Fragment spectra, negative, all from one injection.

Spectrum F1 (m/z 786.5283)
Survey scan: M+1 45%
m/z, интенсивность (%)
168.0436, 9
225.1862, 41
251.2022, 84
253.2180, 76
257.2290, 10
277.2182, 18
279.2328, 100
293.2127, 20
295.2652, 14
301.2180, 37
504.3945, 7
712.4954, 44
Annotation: Level 3: PC 32:3 | C40H74NO8P | [M+CH3COO]-. Elutes at 444 s. Collision energy 30.
Fragment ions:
  301.2180: C20H29O2-
  295.2652: C19H35O2-
  293.2127: C18H29O3-
  279.2328: C18H31O2-
  277.2182: C18H29O2-
  253.2180: C16H29O2-
  251.2022: C16H27O2-
  225.1862: C14H25O2-
  168.0436: C4H11NO4P-

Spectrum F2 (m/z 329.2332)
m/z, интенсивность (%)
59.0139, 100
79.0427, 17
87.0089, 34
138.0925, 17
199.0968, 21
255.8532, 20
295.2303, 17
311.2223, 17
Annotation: Composition C18H33O5-; not identified further. Elutes at 449 s. Collision energy 30.
Fragment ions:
  311.2223: C18H31O4- (loss of H2O)
  199.0968: C10H15O4-
  87.0089: C3H3O3-
  59.0139: C2H3O2-

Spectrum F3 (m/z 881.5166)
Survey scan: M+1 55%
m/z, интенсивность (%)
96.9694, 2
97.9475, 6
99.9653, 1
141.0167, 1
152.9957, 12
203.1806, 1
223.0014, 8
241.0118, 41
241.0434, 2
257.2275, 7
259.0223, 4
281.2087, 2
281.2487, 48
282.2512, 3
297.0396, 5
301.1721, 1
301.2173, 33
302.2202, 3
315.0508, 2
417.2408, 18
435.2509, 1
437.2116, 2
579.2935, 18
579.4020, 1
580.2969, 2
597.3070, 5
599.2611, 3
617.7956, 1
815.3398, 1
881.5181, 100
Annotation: Level 3: PI 18:1_20:5 | C47H79O13P | [M-H]-. Elutes at 443 s. Collision energy 30.
Fragment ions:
  881.5181: C47H78O13P- (precursor)
  599.2611: C29H44O11P-
  579.2935: C27H48O11P-
  417.2408: C21H38O6P-
  315.0508: C16H11O7-
  301.2173: C20H29O2-
  297.0396: C16H9O6-
  281.2487: C18H33O2-
  259.0223: C6H12O9P-
  257.2275: C19H29-
  241.0118: C6H10O8P-
  223.0014: C6H8O7P-
  152.9957: C3H6O5P-
  96.9694: H2O4P-

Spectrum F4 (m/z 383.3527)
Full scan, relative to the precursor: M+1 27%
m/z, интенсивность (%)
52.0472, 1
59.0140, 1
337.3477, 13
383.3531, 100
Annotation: Composition C24H47O3-; not identified further. Class: Fatty Acyls. Elutes at 432 s. Collision energy 30.
Fragment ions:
  383.3531: C24H47O3- (precursor)
  337.3477: C23H45O- (loss of CH2O2)
  59.0140: C2H3O2-

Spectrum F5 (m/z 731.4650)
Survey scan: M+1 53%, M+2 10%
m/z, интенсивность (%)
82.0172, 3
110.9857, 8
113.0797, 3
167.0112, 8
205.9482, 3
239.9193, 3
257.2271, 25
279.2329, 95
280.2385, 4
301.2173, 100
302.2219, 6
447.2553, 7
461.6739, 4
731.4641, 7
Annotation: Likely formula C42H69O8P ([M-H]-, ion C42H68O8P-). Class: Glycerophospholipids. Elutes at 434 s. Collision energy 30.
Fragment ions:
  731.4641: C42H68O8P- (precursor)
  301.2173: C20H29O2-
  279.2329: C18H31O2-
  257.2271: C19H29-
  167.0112: C4H8O5P-
  110.9857: CH4O4P-
Structure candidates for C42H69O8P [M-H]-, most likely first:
  CCC=CCC=CCC=CCC=CCC=CCCCC(=O)OC(COC(=O)CCCCCCCC=CCC=CCCCCC)COP(=O)(O)OC, p=0.46
  CCC=CCC=CCC=CCC=CCC=CCCCC(=O)OCC(COP(=O)(O)OC)OC(=O)CCCCCCCC=CCC=CCCCCC (in silico), p=0.06
  other, p=0.48

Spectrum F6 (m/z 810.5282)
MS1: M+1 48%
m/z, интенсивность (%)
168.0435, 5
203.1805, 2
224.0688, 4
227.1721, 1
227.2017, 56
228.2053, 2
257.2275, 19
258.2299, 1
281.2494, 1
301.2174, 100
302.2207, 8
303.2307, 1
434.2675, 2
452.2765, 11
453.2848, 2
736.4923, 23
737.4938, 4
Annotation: [M+CH3COO]- of PC 14:0_20:5, C42H74NO8P (rule-based lipid annotation). Elutes at 444 s. Collision energy 30.
Fragment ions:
  736.4923: C41H71NO8P- (loss of C3H6O2)
  301.2174: C20H29O2-
  257.2275: C19H29-
  227.2017: C14H27O2-
  168.0435: C4H11NO4P-

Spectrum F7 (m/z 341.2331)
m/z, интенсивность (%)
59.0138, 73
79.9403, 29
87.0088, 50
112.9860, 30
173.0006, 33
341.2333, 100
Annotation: Composition C19H33O5-; not identified further. Elutes at 447 s. Collision energy 30.
Fragment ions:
  341.2333: C19H33O5- (precursor)
  87.0088: C3H3O3-
  59.0138: C2H3O2-

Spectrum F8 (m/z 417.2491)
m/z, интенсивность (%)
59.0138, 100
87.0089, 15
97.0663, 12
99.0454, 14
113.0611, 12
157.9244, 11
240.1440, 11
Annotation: Composition C21H37O8-; not identified further. Elutes at 436 s. Collision energy 30.
Fragment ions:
  113.0611: C6H9O2-
  99.0454: C5H7O2-
  97.0663: C6H9O-
  87.0089: C3H3O3-
  59.0138: C2H3O2-

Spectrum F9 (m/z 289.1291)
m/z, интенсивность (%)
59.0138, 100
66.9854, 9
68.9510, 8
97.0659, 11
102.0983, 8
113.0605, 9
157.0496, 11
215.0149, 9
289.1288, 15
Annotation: Composition C13H21O7-; not identified further. Elutes at 439 s. Collision energy 30.
Fragment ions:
  289.1288: C13H21O7- (precursor)
  157.0496: C7H9O4-
  113.0605: C6H9O2-
  97.0659: C6H9O-
  59.0138: C2H3O2-

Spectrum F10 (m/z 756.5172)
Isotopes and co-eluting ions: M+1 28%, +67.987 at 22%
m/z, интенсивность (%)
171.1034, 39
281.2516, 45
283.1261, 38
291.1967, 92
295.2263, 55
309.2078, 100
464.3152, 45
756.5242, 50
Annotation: Composition C41H75NO9P-; not identified further. Class: Glycerophospholipids. Elutes at 432 s. Collision energy 30.
Fragment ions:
  756.5242: C41H75NO9P- (precursor)
  464.3152: C23H47NO6P-
  309.2078: C18H29O4-
  291.1967: C18H27O3-
  171.1034: C9H15O3-

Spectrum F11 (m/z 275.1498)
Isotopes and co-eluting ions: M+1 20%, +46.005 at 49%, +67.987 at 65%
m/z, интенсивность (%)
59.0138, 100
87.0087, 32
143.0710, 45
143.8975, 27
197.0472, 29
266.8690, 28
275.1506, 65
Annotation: Composition C13H23O6-; not identified further. Elutes at 449 s. Collision energy 30.
Fragment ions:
  275.1506: C13H23O6- (precursor)
  143.0710: C7H11O3-
  87.0087: C3H3O3-
  59.0138: C2H3O2-

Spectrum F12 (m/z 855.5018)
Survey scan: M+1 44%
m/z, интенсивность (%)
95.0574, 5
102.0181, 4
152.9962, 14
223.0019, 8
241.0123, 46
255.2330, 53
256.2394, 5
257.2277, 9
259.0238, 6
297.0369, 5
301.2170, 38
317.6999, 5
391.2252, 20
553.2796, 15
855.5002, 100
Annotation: phosphatidylinositol; PI 16:0_20:5; C45H77O13P; [M-H]-. Elutes at 442 s. Collision energy 30.
Fragment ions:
  855.5002: C45H76O13P- (precursor)
  553.2796: C25H46O11P-
  391.2252: C19H36O6P-
  301.2170: C20H29O2-
  259.0238: C13H7O6-
  257.2277: C19H29-
  255.2330: C16H31O2-
  241.0123: C6H10O8P-
  223.0019: C6H8O7P-
  152.9962: C3H6O5P-

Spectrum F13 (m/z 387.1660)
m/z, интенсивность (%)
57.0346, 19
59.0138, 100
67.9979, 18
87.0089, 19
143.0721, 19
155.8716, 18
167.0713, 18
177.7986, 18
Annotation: Composition C18H27O9-; not identified further. Elutes at 440 s. Collision energy 30.
Fragment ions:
  167.0713: C9H11O3-
  143.0721: C7H11O3-
  87.0089: C3H3O3-
  59.0138: C2H3O2-
  57.0346: C3H5O-

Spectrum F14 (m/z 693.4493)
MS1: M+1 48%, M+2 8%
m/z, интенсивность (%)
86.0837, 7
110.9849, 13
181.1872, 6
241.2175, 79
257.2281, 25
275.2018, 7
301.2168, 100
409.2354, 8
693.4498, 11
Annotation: [M-H]- of C39H67O8P: CCC=CCC=CCC=CCC=CCC=CCCCC(=O)OC(COC(=O)CCCCCCCCCCCCCC)COP(=O)(O)OC, or an isomer much like it. Class: Glycerophospholipids. Elutes at 436 s. Collision energy 30.
Fragment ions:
  693.4498: C39H66O8P- (precursor)
  409.2354: C19H38O7P-
  301.2168: C20H29O2-
  275.2018: C18H27O2-
  257.2281: C19H29-
  241.2175: C15H29O2-
  110.9849: CH4O4P-
Structure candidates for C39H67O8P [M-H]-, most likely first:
  CCC=CCC=CCC=CCC=CCC=CCCCC(=O)OC(COC(=O)CCCCCCCCCCCCCC)COP(=O)(O)OC, p=0.17
  CCC=CCC=CCC=CCC=CCCCCC(=O)OC(COC(=O)CCCCCCCC=CCCCCCCC)COP(=O)(O)OC, p=0.06
  CCC=CCC=CCC=CCC=CCC=CCCCC(=O)OCC(COP(=O)(O)OC)OC(=O)CCCCCCCCCCCCCC (in silico), p=0.04
  other, p=0.73

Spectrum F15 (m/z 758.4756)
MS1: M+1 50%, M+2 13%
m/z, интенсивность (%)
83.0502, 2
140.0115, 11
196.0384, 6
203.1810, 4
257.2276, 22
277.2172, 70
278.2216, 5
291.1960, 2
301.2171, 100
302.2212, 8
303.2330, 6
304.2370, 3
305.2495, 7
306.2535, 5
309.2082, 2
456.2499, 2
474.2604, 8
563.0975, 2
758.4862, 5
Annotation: [M-H]- of PE 18:3_20:5, C43H70NO8P (rule-based lipid annotation). Chain lengths come from the fragments; sn-positions and double-bond positions are open. Elutes at 452 s. Collision energy 30.
Fragment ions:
  305.2495: C20H33O2-
  303.2330: C20H31O2-
  301.2171: C20H29O2-
  277.2172: C18H29O2-
  257.2276: C19H29-
  196.0384: C5H11NO5P-
  140.0115: C2H7NO4P-

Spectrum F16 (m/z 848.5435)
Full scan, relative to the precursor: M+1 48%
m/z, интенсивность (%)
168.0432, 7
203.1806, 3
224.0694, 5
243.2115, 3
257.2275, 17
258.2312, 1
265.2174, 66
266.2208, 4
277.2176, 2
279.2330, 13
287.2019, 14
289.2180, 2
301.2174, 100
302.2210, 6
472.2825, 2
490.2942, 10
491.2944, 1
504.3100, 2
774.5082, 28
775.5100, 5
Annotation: PC 17:2_20:5, C45H76NO8P, [M+CH3COO]-; phosphatidylcholine by its class-specific fragments. Chain lengths come from the fragments; sn-positions and double-bond positions are open. Elutes at 434 s. Collision energy 30.
Fragment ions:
  774.5082: C44H73NO8P- (loss of C3H6O2)
  490.2942: C24H45NO7P-
  301.2174: C20H29O2-
  287.2019: C19H27O2-
  279.2330: C18H31O2-
  265.2174: C17H29O2-
  257.2275: C19H29-
  224.0694: C7H15NO5P-
  168.0432: C4H11NO4P-

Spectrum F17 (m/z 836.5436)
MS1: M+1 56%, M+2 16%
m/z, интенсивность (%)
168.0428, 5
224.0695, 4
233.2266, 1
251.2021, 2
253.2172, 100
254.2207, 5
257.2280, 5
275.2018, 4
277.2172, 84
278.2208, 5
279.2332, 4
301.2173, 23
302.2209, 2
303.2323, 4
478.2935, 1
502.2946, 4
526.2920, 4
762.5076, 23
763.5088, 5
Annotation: [M+CH3COO]- of PC 18:3_18:3, C44H76NO8P (rule-based lipid annotation). Elutes at 451 s. Collision energy 30.
Fragment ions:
  762.5076: C43H73NO8P- (loss of C3H6O2)
  502.2946: C25H45NO7P-
  301.2173: C20H29O2-
  277.2172: C18H29O2-
  257.2280: C19H29-
  253.2172: C16H29O2-
  224.0695: C7H15NO5P-
  168.0428: C4H11NO4P-

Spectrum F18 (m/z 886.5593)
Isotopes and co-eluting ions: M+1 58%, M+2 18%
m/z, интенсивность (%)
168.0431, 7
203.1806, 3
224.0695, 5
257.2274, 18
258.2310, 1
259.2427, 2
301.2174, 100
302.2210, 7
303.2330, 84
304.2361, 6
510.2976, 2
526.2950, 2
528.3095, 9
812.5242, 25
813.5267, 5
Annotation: phosphatidylcholine; PC 20:4_20:5; C48H78NO8P; [M+CH3COO]-. Elutes at 440 s. Collision energy 30.
Fragment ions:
  812.5242: C47H75NO8P- (loss of C3H6O2)
  528.3095: C27H47NO7P-
  303.2330: C20H31O2-
  301.2174: C20H29O2-
  257.2274: C19H29-
  224.0695: C7H15NO5P-
  168.0431: C4H11NO4P-

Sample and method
Organism: Caenorhabditis elegans
Instrument: Thermo Orbitrap ID-X Tribrid
Preparation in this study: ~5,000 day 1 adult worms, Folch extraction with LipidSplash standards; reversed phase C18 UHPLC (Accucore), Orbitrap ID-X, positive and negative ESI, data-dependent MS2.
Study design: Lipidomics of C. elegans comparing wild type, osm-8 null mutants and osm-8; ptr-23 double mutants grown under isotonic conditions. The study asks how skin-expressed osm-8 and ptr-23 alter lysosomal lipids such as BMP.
Material: whole worms (day 1 adults)
Genotype: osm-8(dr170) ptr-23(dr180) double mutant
Method: negative mode lipidomics, C18
Medium: NGM plates with OP50, 51 mM NaCl
Time: day 1 adult
Study: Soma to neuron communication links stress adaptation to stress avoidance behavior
